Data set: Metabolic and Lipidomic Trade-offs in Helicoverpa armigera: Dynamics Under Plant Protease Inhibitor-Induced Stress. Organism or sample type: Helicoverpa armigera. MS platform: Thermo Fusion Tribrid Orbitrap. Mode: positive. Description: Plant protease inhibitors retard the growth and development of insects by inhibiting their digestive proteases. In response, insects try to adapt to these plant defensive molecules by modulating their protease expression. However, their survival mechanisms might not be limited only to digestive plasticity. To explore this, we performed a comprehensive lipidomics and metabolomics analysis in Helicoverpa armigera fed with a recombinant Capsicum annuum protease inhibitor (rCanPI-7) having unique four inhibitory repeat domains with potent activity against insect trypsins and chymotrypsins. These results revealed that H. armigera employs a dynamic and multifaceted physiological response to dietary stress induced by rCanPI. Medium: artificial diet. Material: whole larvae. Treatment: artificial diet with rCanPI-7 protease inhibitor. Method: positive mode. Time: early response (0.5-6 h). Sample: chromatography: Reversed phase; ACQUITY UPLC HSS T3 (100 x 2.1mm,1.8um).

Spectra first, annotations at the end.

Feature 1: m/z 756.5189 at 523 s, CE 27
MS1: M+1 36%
81.0695 ; intensité 5 C6H9+
86.0959 ; intensité 2
93.0693 ; intensité 4 C7H9+
95.0850 ; intensité 7 C7H11+
99.0798 ; intensité 4 C6H11O+
107.0850 ; intensité 3
109.1006 ; intensité 5 C8H13+
121.1005 ; intensité 7 C9H13+
123.1160 ; intensité 2
135.1159 ; intensité 7 C10H15+
149.1315 ; intensité 4
161.1314 ; intensité 4
163.1474 ; intensité 2
179.1419 ; intensité 25 C12H19O+
184.0721 ; intensité 33 C5H15NO4P+
259.2040 ; intensité 2
261.2199 ; intensité 3
263.2354 ; intensité 2
277.2144 ; intensité 27 C18H29O2+
279.2303 ; intensité 5 C18H31O2+
295.2245 ; intensité 2
306.2770 ; intensité 2
320.2553 ; intensité 2
335.2563 ; intensité 3
337.2715 ; intensité 7 C21H37O3+
351.2506 ; intensité 2
597.4829 ; intensité 11
615.4944 ; intensité 100 C39H67O5+
Feature 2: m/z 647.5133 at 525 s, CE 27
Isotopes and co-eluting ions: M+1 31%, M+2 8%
86.0960 ; intensité 2
184.0721 ; intensité 100 C5H15NO4P+
Feature 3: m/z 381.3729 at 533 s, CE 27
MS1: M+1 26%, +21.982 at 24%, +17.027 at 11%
81.0695 ; intensité 6 C6H9+
83.0852 ; intensité 7 C6H11+
85.0643 ; intensité 1 C5H9O+
85.1008 ; intensité 5 C6H13+
95.0851 ; intensité 10 C7H11+
97.1007 ; intensité 8 C7H13+
99.0800 ; intensité 3 C6H11O+
107.0850 ; intensité 1 C8H11+
109.1006 ; intensité 8 C8H13+
111.1163 ; intensité 3 C8H15+
113.0956 ; intensité 6 C7H13O+
121.1005 ; intensité 3 C9H13+
123.1162 ; intensité 5 C9H15+
127.1111 ; intensité 3 C8H15O+
135.1161 ; intensité 3 C10H15+
137.1317 ; intensité 3 C10H17+
141.1266 ; intensité 2 C9H17O+
149.1317 ; intensité 2 C11H17+
151.1473 ; intensité 2 C11H19+
155.1421 ; intensité 1 C10H19O+
165.1629 ; intensité 2 C12H21+
179.1784 ; intensité 1 C13H23+
205.1937 ; intensité 1 C15H25+
219.2092 ; intensité 1
233.2248 ; intensité 1
297.2770 ; intensité 1 C19H37O2+ (C6H12 lost)
345.3491 ; intensité 2 C25H45+ (2 H2O lost)
381.3702 ; intensité 100 C25H49O2+ (precursor)
Feature 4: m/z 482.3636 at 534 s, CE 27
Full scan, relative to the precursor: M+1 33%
147.1160 ; intensité 3
149.0952 ; intensité 2
165.0900 ; intensité 3
207.1003 ; intensité 100 C12H15O3+
Feature 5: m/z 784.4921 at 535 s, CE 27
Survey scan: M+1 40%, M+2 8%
81.0693 ; intensité 2
86.0959 ; intensité 3
91.0538 ; intensité 5 C7H7+
93.0695 ; intensité 5 C7H9+
95.0849 ; intensité 3
105.0691 ; intensité 3
107.0849 ; intensité 3
117.0693 ; intensité 3
119.0847 ; intensité 3
121.1003 ; intensité 3
131.0848 ; intensité 4 C10H11+
133.1003 ; intensité 3
145.1002 ; intensité 3
159.1159 ; intensité 3
184.0721 ; intensité 100 C5H15NO4P+
185.0761 ; intensité 4
186.0764 ; intensité 2
201.1625 ; intensité 4
328.2614 ; intensité 2
359.2557 ; intensité 11 C23H35O3+
599.4909 ; intensité 3
643.4683 ; intensité 15 C43H63O4+
784.4830 ; intensité 3 C45H71NO8P+ (precursor)
Feature 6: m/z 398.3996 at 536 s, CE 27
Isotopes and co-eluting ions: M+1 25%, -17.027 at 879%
95.0851 ; intensité 3
97.1007 ; intensité 3
109.1006 ; intensité 3
381.3701 ; intensité 100 C25H49O2+ (NH3 lost)
Feature 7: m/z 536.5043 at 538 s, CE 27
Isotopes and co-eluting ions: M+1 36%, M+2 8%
81.0692 ; intensité 1
95.0850 ; intensité 2 C7H11+
109.1004 ; intensité 1
221.1524 ; intensité 1
256.2393 ; intensité 1
256.2618 ; intensité 34 C16H34NO+
274.2719 ; intensité 1
299.0611 ; intensité 1
307.2612 ; intensité 15 C20H35O2+
407.7539 ; intensité 1
407.7838 ; intensité 1
536.5004 ; intensité 100 C34H66NO3+ (precursor)
Feature 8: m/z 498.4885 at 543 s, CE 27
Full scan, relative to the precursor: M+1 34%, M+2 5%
85.0279 ; intensité 1
90.9761 ; intensité 1
158.9631 ; intensité 1
226.9498 ; intensité 2
241.2143 ; intensité 1
242.2463 ; intensité 4 C15H32NO+
255.2301 ; intensité 3 C16H31O2+
256.2618 ; intensité 22 C16H34NO+
269.2456 ; intensité 17 C17H33O2+
270.2773 ; intensité 4 C17H36NO+
274.2719 ; intensité 1 C16H36NO2+
283.2613 ; intensité 4 C18H35O2+
284.2927 ; intensité 1 C18H38NO+
498.4847 ; intensité 100 C31H64NO3+ (precursor)
Feature 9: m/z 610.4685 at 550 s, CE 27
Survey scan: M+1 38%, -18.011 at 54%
81.0694 ; intensité 4
83.0851 ; intensité 3
85.0279 ; intensité 2
93.0694 ; intensité 3
95.0850 ; intensité 3
97.1007 ; intensité 6 C7H13+
111.1162 ; intensité 5 C8H15+
121.1003 ; intensité 2
125.1316 ; intensité 3
133.1002 ; intensité 3
135.1162 ; intensité 3
147.1159 ; intensité 2
151.1107 ; intensité 2
155.1055 ; intensité 2
161.1314 ; intensité 3
165.0899 ; intensité 100 C10H13O2+
195.1368 ; intensité 2
257.1882 ; intensité 3
275.1986 ; intensité 13 C18H27O2+
277.2142 ; intensité 8 C18H29O2+
293.2090 ; intensité 18 C18H29O3+
295.2247 ; intensité 8 C18H31O3+
431.3853 ; intensité 52 C29H51O2+
Feature 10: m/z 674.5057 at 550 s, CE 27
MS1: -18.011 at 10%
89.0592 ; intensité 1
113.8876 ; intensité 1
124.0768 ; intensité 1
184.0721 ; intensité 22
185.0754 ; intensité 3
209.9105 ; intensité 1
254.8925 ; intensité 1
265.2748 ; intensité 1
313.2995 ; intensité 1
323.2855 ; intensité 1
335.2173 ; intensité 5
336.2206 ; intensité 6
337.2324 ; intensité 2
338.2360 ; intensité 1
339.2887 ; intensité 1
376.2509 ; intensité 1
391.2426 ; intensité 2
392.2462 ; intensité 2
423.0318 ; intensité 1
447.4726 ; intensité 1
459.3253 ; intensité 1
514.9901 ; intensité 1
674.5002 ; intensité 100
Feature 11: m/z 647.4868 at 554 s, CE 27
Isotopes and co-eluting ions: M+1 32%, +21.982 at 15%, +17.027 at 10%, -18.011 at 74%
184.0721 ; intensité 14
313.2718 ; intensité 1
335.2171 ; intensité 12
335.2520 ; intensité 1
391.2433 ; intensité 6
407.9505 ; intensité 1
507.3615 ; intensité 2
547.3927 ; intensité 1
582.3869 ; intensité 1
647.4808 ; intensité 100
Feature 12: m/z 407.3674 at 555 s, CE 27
81.0695 ; intensité 43 C6H9+
83.0851 ; intensité 25 C6H11+
95.0851 ; intensité 78 C7H11+
97.1007 ; intensité 33 C7H13+
107.0850 ; intensité 20 C8H11+
109.1006 ; intensité 59 C8H13+
111.1163 ; intensité 18 C8H15+
119.0849 ; intensité 14 C9H11+
121.1005 ; intensité 27 C9H13+
123.1161 ; intensité 42 C9H15+
129.0652 ; intensité 31
130.0492 ; intensité 44
133.1005 ; intensité 17 C10H13+
135.1160 ; intensité 30 C10H15+
137.1318 ; intensité 19 C10H17+
147.0756 ; intensité 30
147.1160 ; intensité 21 C11H15+
149.1316 ; intensité 29 C11H17+
159.1160 ; intensité 15 C12H15+
161.1315 ; intensité 21 C12H17+
163.1473 ; intensité 20 C12H19+
175.1470 ; intensité 18 C13H19+
177.1628 ; intensité 15 C13H21+
189.1627 ; intensité 16 C14H21+
201.1626 ; intensité 16 C15H21+
243.2091 ; intensité 15 C18H27+
361.3247 ; intensité 28
407.3628 ; intensité 100 C30H47+ (precursor)
Feature 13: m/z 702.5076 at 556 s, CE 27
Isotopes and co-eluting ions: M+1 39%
86.0960 ; intensité 2
133.0852 ; intensité 2
184.0721 ; intensité 100 C5H15NO4P+
702.4987 ; intensité 3 C38H73NO8P+ (precursor)
Feature 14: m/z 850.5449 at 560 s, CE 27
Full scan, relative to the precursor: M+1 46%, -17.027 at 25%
95.0851 ; intensité 4
109.1007 ; intensité 3
121.1005 ; intensité 2
239.2354 ; intensité 3
573.4841 ; intensité 100 C37H65O4+
Feature 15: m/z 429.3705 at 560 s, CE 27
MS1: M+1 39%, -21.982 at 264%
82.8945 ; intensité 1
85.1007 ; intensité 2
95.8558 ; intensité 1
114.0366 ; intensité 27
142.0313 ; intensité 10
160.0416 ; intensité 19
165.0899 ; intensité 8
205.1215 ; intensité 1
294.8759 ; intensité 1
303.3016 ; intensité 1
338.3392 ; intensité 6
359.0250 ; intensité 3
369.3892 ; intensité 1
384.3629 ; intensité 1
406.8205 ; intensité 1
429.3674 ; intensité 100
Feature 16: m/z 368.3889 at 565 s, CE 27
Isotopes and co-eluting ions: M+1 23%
200.1995 ; intensité 1 C12H26NO+
228.2304 ; intensité 1 C14H30NO+
368.3861 ; intensité 100 C24H50NO+ (precursor)
Feature 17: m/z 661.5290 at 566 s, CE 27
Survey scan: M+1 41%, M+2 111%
86.0960 ; intensité 2
184.0721 ; intensité 100 C5H15NO4P+
Feature 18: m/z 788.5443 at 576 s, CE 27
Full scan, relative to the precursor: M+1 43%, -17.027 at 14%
81.0695 ; intensité 3
95.0850 ; intensité 4 C7H11+
109.1007 ; intensité 3
123.1160 ; intensité 2
184.0721 ; intensité 21 C5H15NO4P+
263.2351 ; intensité 5 C18H31O+
337.2713 ; intensité 4 C21H37O3+
599.4993 ; intensité 100 C39H67O4+
Feature 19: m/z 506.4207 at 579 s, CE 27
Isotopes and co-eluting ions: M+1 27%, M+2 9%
165.0898 ; intensité 2
207.1002 ; intensité 100 C12H15O3+
247.1311 ; intensité 5 C15H19O3+
Feature 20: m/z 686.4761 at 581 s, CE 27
95.0849 ; intensité 5 C7H11+
109.1005 ; intensité 3
121.1003 ; intensité 5 C9H13+
133.1003 ; intensité 7 C10H13+
135.1160 ; intensité 3
151.0467 ; intensité 3
169.0574 ; intensité 3
211.2041 ; intensité 3
261.2189 ; intensité 2
304.2617 ; intensité 2
429.2693 ; intensité 11
430.2722 ; intensité 16
539.4600 ; intensité 4
545.4529 ; intensité 100 C35H61O4+
545.5018 ; intensité 3
558.4549 ; intensité 2
669.4851 ; intensité 11
Feature 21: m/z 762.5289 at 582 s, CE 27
81.0695 ; intensité 6 C6H9+
83.0853 ; intensité 2
91.0538 ; intensité 4
93.0694 ; intensité 5 C7H9+
95.0851 ; intensité 9 C7H11+
105.0695 ; intensité 2
107.0849 ; intensité 4 C8H11+
109.1006 ; intensité 5 C8H13+
117.0694 ; intensité 3
119.0850 ; intensité 4
121.1004 ; intensité 5 C9H13+
123.1162 ; intensité 3
131.0848 ; intensité 4 C10H11+
133.1004 ; intensité 4 C10H13+
135.1159 ; intensité 4 C10H15+
145.1002 ; intensité 3
149.1317 ; intensité 3
159.1156 ; intensité 3
161.1314 ; intensité 3
184.0721 ; intensité 12 C5H15NO4P+
201.1625 ; intensité 3
239.2358 ; intensité 3
263.2354 ; intensité 3
335.2562 ; intensité 3
337.2713 ; intensité 36 C21H37O3+
391.2820 ; intensité 3
573.4841 ; intensité 100 C37H65O4+
621.4839 ; intensité 49
Feature 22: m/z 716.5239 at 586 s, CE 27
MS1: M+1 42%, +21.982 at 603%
86.0960 ; intensité 3
184.0721 ; intensité 100 C5H15NO4P+
282.2772 ; intensité 3

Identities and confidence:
1 (756.5189): Ion formula C41H75NO9P+; adduct and structure open.
2 (647.5133): Likely formula C35H71N2O6P ([M+H]+, ion C35H72N2O6P+).
3 (381.3729): Ion formula C25H49O2+; adduct and structure open.
4 (482.3636): Precursor ion composition C31H48NO3+; no structure assigned.
5 (784.4921): Ion formula C45H71NO8P+; adduct and structure open. Likely class: Glycerophospholipids.
6 (398.3996): Ion formula C25H52NO2+; adduct and structure open.
Possible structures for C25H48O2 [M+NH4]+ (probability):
  CCC(=O)CCCCCCCCCCCCCCCCCCCCC(C)=O (in silico): 7%
  4,6-Pentacosanedione, CCCCCCCCCCCCCCCCCCCC(=O)CC(=O)CCC: 6%
  6,8-Pentacosanedione, CCCCCCCCCCCCCCCCCC(=O)CC(=O)CCCCC: 5%
  something else: 82%
7 (536.5043): Ion formula C34H66NO3+; adduct and structure open.
Possible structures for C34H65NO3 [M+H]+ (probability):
  CCCCCC=CCC=CCCCCCCCC(=O)OCCN(CCO)CCCCCCCCCCCC (in silico): 16%
  something else: 84%
8 (498.4885): Level 4: C31H64NO3+.
9 (610.4685): Likely formula C35H60O7 ([M+NH4]+, ion C35H64NO7+). Likely class: Prenol lipids.
Possible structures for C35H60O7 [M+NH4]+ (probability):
  Cc1c(C)c2c(c(C)c1OC1OC(CO)C(O)C(O)C1O)CCC(C)(CCCC(C)CCCC(C)CCCC(C)C)O2: 47%
  Cc1c(C)c2c(c(C)c1OC1OC(C(O)CO)C(O)C1O)CCC(C)(CCCC(C)CCCC(C)CCCC(C)C)O2: 10%
  Cc1cc(COC2OC(CO)C(O)C(O)C2O)c(C)c2c1CCC(C)(CCCC(C)CCCC(C)CCCC(C)C)O2: 7%
  Cc1c(C)c2c(c(C)c1OC(=O)OCC(CO)(CO)CO)CCC(C)(CCCC(C)CCCC(C)CCCC(C)C)O2: 5%
  Cc1c(C)c2c(c(C)c1OC(=O)OCC(O)C(C)(O)CO)CCC(C)(CCCC(C)CCCC(C)CCCC(C)C)O2: 3%
  something else: 28%
10 (674.5057): No confident match or formula.
11 (647.4868): No annotation.
12 (407.3674): Ion formula C30H47+; adduct and structure open.
13 (702.5076): Level 3: PC 30:2 | C38H72NO8P | [M+H]+.
14 (850.5449): PI 34:3, C43H77O13P, [M+NH4]+; phosphatidylinositol by its class-specific fragments.
15 (429.3705): No confident match or formula.
16 (368.3889): Likely formula C24H49NO ([M+H]+, ion C24H50NO+).
17 (661.5290): Lipid SM 31:1;O2 (C36H73N2O6P, [M+H]+); chains and positions are not fixed.
18 (788.5443): Ion formula C42H79NO10P+; adduct and structure open.
19 (506.4207): Likely formula C31H52O4 ([M+NH4]+, ion C31H56NO4+). Likely class: Prenol lipids.
Possible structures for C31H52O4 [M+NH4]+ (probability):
  CC(=O)Oc1c(C)c(C)c2c(c1C)CCC(C)(CC(O)CC(C)CCCC(C)CCCC(C)C)O2 (in silico): 16%
  something else: 84%
20 (686.4761): Ion formula C37H69NO8P+; adduct and structure open.
21 (762.5289): Ion formula C40H77NO10P+; adduct and structure open.
22 (716.5239): Ion formula C39H75NO8P+; adduct and structure open. Likely class: Glycerophospholipids.
